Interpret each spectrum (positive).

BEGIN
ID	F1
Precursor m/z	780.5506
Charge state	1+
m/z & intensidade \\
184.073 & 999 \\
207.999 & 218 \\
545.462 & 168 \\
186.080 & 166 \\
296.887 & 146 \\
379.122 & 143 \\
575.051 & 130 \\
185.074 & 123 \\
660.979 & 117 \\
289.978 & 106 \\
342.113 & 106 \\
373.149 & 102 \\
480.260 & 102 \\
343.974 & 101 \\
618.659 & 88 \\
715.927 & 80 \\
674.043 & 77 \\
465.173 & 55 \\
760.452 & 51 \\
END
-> Level 3: PC 36:5 | C44H78NO8P | [M+H]+. Observed at 406 s.
Peak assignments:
- 207.999 C5H7NO6P+
- 184.073 C5H15NO4P+

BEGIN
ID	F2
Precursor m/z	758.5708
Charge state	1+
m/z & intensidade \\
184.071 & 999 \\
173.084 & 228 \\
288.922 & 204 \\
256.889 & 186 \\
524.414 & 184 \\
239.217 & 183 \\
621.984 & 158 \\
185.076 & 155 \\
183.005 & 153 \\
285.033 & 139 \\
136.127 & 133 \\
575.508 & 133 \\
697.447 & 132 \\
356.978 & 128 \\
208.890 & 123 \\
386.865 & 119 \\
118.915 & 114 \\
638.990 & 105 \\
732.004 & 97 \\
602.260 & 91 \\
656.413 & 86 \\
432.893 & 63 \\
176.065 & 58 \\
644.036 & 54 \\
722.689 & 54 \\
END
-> [M+H]+ of PC 34:2, C42H80NO8P (rule-based lipid annotation). Only the total of carbons and double bonds is known. Observed at 407 s.
Peak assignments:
- 183.005 C4H8O6P+

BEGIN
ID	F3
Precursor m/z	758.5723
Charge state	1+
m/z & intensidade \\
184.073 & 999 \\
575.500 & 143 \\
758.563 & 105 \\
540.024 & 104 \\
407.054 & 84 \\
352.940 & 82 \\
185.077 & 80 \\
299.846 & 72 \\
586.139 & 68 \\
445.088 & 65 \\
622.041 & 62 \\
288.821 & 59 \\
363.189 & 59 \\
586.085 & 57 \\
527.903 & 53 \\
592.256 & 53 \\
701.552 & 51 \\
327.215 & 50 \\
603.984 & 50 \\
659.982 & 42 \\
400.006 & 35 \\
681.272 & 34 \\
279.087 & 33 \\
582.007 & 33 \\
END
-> Lipid: PC 34:2 (C42H80NO8P, [M+H]+). Observed at 408 s.
Peak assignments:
- 758.563 precursor
- 701.552 C40H78O7P+
- 575.500 C37H67O4+
- 327.215 C18H31O5+
- 184.073 C5H15NO4P+

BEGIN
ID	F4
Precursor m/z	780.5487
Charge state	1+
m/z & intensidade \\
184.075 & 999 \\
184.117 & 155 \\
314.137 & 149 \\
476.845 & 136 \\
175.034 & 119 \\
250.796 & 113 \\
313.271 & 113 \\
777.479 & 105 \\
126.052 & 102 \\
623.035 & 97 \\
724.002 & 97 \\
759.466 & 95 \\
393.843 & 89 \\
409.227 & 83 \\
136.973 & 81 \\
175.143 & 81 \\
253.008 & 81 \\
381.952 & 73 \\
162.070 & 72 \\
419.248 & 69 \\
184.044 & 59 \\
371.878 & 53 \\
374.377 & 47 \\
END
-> Ion formula C42H80NNaO8P+; adduct and structure open. This ion alone may not settle the call. Observed at 409 s.
Peak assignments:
- 313.271 C19H37O3+
- 253.008 C5H11NaO8P+
- 184.075 C12H10NO+
- 126.052 C4H9NNaO2+

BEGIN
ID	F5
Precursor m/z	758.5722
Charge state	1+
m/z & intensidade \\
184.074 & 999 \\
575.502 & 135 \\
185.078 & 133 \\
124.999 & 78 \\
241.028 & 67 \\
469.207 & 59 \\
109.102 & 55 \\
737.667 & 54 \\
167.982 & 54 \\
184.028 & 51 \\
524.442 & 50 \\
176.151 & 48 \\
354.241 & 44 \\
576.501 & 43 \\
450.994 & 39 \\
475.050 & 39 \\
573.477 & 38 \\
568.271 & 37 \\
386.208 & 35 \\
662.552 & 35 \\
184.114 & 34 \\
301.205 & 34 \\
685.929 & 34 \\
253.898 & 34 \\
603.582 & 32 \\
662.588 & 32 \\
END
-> PC 34:2, C42H80NO8P, [M+H]+; phosphatidylcholine by its class-specific fragments. Sum composition; the individual chains are not resolved. Observed at 427 s.
Peak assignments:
- 576.501 C36H66NO4+
- 575.502 C37H67O4+
- 524.442 C28H63NO5P+
- 184.074 C5H15NO4P+
- 124.999 C2H6O4P+
- 109.102 C8H13+

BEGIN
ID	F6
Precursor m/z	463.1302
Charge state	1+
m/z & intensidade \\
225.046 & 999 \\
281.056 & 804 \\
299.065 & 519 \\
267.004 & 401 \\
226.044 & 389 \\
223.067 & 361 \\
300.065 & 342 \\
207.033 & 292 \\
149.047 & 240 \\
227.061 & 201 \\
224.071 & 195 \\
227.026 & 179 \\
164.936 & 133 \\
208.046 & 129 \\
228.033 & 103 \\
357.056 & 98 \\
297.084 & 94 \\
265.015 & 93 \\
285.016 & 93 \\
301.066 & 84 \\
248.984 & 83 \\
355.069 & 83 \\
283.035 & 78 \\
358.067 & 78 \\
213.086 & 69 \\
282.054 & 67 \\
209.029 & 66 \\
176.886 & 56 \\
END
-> Ion formula C23H22F3N2O3S+; adduct and structure open. Observed at 431 s.
Peak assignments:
- 357.056 C20H12F3OS+
- 248.984 C9H4F3O3S+

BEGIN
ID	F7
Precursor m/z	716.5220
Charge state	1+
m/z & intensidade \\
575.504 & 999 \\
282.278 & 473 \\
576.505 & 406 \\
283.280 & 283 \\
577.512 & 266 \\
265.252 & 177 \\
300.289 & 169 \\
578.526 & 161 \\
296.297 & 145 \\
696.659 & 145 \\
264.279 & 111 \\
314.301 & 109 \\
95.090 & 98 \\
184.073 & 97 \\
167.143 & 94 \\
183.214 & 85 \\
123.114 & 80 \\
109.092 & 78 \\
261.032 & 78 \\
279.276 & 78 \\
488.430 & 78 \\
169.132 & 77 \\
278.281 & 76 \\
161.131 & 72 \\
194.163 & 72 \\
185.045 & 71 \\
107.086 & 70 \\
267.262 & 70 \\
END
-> Ion formula C39H75NO8P+; adduct and structure open. Observed at 473 s.
Peak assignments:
- 575.504 C37H67O4+
- 488.430 C28H58NO5+
- 300.289 C18H38NO2+
- 282.278 C18H36NO+
- 265.252 C18H33O+
- 185.045 C8H9O5+
- 184.073 C5H15NO4P+
- 167.143 C11H19O+
- 161.131 C12H17+
- 107.086 C8H11+

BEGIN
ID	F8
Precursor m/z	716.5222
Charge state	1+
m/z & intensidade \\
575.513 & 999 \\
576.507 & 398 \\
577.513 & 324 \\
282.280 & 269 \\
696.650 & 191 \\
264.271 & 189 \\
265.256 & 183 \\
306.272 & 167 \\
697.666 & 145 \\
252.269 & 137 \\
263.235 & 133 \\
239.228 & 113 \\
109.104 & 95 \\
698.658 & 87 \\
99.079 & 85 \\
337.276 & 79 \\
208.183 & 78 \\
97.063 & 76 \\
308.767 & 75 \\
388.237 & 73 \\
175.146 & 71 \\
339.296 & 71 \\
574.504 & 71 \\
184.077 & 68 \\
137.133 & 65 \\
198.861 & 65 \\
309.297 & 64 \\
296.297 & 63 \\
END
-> Ion formula C39H75NO8P+; adduct and structure open. Observed at 475 s.
Peak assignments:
- 576.507 C33H71NO4P+
- 575.513 C34H72O4P+
- 296.297 C19H38NO+
- 282.280 C18H36NO+
- 263.235 C18H31O+
- 252.269 C17H34N+
- 137.133 C10H17+

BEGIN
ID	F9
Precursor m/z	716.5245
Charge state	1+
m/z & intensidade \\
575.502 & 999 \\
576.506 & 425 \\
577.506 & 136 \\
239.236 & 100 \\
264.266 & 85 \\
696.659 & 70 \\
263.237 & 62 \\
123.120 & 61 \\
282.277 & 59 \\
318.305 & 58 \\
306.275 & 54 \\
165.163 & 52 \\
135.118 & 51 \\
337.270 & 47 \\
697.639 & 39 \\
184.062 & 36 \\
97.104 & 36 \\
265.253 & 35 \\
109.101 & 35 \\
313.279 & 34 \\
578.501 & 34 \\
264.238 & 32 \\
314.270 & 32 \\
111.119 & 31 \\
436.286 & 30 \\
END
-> Fragments are those of a phosphatidylethanolamine. Mass fits PE 34:2, C39H74NO8P, as [M+H]+. Observed at 480 s.
Peak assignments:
- 575.502 C37H67O4+
- 282.277 C18H36NO+
- 264.266 C18H34N+
- 263.237 C18H31O+
- 239.236 C16H31O+
- 165.163 C12H21+
- 135.118 C10H15+

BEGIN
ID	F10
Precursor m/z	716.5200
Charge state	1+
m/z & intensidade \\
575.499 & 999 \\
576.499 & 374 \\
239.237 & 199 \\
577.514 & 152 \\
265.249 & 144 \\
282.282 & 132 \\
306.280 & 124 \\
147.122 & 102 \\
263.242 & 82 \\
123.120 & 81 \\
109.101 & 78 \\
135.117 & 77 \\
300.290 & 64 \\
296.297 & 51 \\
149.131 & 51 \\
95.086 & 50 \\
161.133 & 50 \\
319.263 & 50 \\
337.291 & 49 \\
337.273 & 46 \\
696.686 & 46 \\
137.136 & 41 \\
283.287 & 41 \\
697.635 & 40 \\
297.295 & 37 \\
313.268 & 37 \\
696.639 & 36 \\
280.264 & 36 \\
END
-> [M+H]+ of PE 34:2, C39H74NO8P (rule-based lipid annotation). Sum composition; the individual chains are not resolved. Observed at 480 s.
Peak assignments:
- 576.499 C36H66NO4+
- 575.499 C37H67O4+
- 337.291 C25H37+
- 337.273 C21H37O3+
- 319.263 C21H35O2+
- 306.280 C20H36NO+
- 300.290 C18H38NO2+
- 296.297 C19H38NO+
- 239.237 C16H31O+
- 161.133 C12H17+
- 149.131 C11H17+
- 135.117 C10H15+
- 109.101 C8H13+
- 95.086 C7H11+

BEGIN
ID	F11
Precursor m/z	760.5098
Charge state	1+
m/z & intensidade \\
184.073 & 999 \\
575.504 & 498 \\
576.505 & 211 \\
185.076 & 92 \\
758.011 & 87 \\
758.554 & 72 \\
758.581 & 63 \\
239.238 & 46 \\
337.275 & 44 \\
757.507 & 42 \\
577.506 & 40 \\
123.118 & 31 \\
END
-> phosphatidylserine; PS 34:2; C40H74NO10P; [M+H]+. Sum composition; the individual chains are not resolved. Observed at 512 s.
Peak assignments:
- 575.504 C37H67O4+
- 337.275 C21H37O3+
- 239.238 C16H31O+

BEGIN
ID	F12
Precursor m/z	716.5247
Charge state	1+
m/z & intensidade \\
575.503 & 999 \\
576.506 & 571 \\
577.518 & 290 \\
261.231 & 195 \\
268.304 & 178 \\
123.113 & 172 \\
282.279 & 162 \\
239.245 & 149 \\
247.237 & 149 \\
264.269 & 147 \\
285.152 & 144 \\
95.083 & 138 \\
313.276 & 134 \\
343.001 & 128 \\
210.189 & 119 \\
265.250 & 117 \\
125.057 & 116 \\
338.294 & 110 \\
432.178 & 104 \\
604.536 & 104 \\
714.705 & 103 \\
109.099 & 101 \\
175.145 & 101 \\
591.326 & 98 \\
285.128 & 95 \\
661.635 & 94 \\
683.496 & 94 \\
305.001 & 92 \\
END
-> phosphatidylethanolamine; PE 34:2; C39H74NO8P; [M+H]+. Observed at 540 s.
Peak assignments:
- 577.518 C37H69O4+
- 575.503 C37H67O4+
- 285.128 C21H17O+
- 282.279 C18H36NO+
- 265.250 C18H33O+
- 264.269 C18H34N+

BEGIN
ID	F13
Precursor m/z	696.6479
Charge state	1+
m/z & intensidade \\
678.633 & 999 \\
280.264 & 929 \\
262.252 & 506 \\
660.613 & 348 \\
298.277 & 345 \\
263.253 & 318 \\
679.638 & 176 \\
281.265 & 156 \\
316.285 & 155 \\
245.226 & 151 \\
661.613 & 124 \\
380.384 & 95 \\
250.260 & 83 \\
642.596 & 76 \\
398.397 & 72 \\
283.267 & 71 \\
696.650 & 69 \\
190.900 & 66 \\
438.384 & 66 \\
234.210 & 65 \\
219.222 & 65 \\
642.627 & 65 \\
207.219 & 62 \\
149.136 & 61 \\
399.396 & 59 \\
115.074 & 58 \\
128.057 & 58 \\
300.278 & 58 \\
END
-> Ion formula C43H86NO5+; adduct and structure open. Observed at 542 s.
Peak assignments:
- 696.650 precursor
- 678.633 C43H84NO4+
- 398.397 C25H52NO2+
- 316.285 C18H38NO3+
- 280.264 C18H34NO+
- 262.252 C18H32N+
- 245.226 C18H29+
- 115.074 C6H11O2+

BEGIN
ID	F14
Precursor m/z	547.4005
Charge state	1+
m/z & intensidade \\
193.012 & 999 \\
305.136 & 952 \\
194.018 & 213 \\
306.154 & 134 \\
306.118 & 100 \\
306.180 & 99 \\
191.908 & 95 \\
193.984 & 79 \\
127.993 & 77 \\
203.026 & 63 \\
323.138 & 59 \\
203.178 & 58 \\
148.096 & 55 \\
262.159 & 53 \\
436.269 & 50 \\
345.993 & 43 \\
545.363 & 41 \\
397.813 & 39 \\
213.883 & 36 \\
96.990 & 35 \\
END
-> C33H55O6+; most likely C33H54O6 as [M+H]+. No structure assigned. Class: Benzene and substituted derivatives. Observed at 592 s.
Peak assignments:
- 305.136 C17H21O5+
- 203.178 C15H23+
- 193.012 C9H5O5+
Structure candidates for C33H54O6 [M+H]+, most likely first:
- trioctyl benzene-1,2,4-tricarboxylate, CCCCCCCCOC(=O)c1ccc(C(=O)OCCCCCCCC)c(C(=O)OCCCCCCCC)c1 38%
- Tris(2-ethylhexyl)trimellitate, CCCCC(CC)COC(=O)c1ccc(C(=O)OCC(CC)CCCC)c(C(=O)OCC(CC)CCCC)c1 32%
- not listed 30%

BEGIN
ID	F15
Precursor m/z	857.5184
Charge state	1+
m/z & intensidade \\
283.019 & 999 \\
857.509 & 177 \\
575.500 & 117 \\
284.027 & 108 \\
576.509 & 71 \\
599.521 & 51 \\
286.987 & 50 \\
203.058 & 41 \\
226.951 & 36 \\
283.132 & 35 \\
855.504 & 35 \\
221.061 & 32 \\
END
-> C43H79NaO13P+; most likely C43H79O13P as [M+Na]+. No structure assigned. Observed at 733 s.

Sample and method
Acquired on: maXis
Run type: blank
Method: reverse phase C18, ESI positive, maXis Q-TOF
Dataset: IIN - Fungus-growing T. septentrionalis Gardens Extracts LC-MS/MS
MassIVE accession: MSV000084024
